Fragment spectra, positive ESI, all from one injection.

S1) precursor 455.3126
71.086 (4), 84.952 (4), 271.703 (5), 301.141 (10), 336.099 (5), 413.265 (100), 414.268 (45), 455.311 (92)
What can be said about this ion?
Unassigned. Eluted at 9.5 min.

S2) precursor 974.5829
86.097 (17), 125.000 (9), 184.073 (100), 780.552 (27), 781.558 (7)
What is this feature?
Not annotated. Eluted at 11.5 min.

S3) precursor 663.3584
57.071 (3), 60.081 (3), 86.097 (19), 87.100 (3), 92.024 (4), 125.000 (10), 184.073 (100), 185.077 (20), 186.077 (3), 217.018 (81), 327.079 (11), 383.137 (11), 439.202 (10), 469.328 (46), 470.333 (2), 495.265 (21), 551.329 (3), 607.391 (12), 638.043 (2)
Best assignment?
No annotation. Eluted at 9.7 min.

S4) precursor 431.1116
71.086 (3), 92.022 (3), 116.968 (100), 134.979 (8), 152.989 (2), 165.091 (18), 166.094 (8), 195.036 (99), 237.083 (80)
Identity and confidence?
No confident match or formula. Eluted at 10.5 min.

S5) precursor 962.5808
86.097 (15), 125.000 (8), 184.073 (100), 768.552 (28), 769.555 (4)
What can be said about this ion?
Unassigned. Eluted at 12.4 min.

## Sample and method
Acquired on: Q-Exactive MS
Study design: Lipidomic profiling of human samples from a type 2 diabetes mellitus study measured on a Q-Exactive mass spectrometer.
Run type: pooled QC
Study: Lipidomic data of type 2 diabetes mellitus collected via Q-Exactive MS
